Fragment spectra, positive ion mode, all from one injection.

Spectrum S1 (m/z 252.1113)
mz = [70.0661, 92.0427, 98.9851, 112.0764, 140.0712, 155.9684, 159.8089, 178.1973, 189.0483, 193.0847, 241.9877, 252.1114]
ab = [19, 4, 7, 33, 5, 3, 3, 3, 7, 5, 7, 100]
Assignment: Likely formula C13H15N3O ([M+Na]+, ion C13H15N3NaO+). Another ion of the same compound would help confirm this. (p = 0.92). Observed at 448 s.
Assigned peaks: 252.1114 C13H15N3NaO+ precursor | 112.0764 C6H10NO+ | 70.0661 C4H8N+

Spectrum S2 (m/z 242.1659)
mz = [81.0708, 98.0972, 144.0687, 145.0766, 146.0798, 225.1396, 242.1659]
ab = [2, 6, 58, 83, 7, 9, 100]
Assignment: Likely formula C15H19N3 ([M+H]+, ion C15H20N3+). (p = 0.99). Observed at 596 s.
Assigned peaks: 242.1659 C15H20N3+ precursor | 225.1396 C15H17N2+ | 145.0766 C9H9N2+ | 144.0687 C9H8N2+• | 98.0972 C6H12N+

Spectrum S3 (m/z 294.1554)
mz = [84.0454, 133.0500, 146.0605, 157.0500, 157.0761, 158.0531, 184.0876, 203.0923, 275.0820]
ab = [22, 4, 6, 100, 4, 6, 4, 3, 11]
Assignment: The ion is C12H24NO7+. (p = 0.99). Observed at 531 s.

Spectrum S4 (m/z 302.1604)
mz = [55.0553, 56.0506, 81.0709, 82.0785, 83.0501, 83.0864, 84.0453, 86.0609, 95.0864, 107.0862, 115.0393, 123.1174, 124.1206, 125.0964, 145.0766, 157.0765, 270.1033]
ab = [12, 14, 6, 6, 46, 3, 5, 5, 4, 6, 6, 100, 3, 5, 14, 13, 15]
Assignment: The ion is C14H24NO6+. (p = 0.96). Observed at 596 s.
Assigned peaks: 125.0964 C8H13O+ | 123.1174 C9H15+ | 115.0393 C5H7O3+ | 107.0862 C8H11+ | 86.0609 C4H8NO+ | 84.0453 C4H6NO+ | 83.0501 C5H7O+ | 81.0709 C6H9+ | 56.0506 C3H6N+ | 55.0553 C4H7+

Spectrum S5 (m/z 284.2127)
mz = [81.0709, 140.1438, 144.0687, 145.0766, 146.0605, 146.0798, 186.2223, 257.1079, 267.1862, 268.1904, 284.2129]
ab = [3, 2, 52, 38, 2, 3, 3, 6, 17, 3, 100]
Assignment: Formula only (level 4): C18H25N3, [M+H]+. Observed at 763 s.
Assigned peaks: 284.2129 C18H26N3+ precursor | 267.1862 C18H23N2+ | 145.0766 C9H9N2+ | 144.0687 C9H8N2+• | 81.0709 C6H9+

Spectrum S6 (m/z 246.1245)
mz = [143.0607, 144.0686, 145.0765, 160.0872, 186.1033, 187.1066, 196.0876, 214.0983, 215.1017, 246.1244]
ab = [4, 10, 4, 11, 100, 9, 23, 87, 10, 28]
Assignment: Likely formula C13H15N3O2 ([M+H]+, ion C13H16N3O2+). (p = 1.00). Observed at 446 s.
Assigned peaks: 246.1244 C13H16N3O2+ precursor | 214.0983 C12H12N3O+ | 196.0876 C12H10N3+ | 186.1033 C11H12N3+ | 160.0872 C9H10N3+ | 145.0765 C9H9N2+ | 143.0607 C9H7N2+
Structure candidates for C13H15N3O2 [M+H]+, most likely first: COC(C)C(=O)NNc1ccc2ccccc2n1 (in silico), p=8% | COC(C)C(=O)NNC=C1C=Nc2ccccc21 (in silico), p=4% | none of these, p=88%

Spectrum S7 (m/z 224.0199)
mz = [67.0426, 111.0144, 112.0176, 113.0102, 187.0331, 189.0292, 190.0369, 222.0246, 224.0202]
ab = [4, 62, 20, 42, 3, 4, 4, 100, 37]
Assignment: No confident match or formula. Observed at 540 s.

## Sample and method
Organism or sample type: Homo sapiens
Instrument: Q Exactive
Material: cultured cells
Treatment: Acetate
Time: 0.16 h
Title: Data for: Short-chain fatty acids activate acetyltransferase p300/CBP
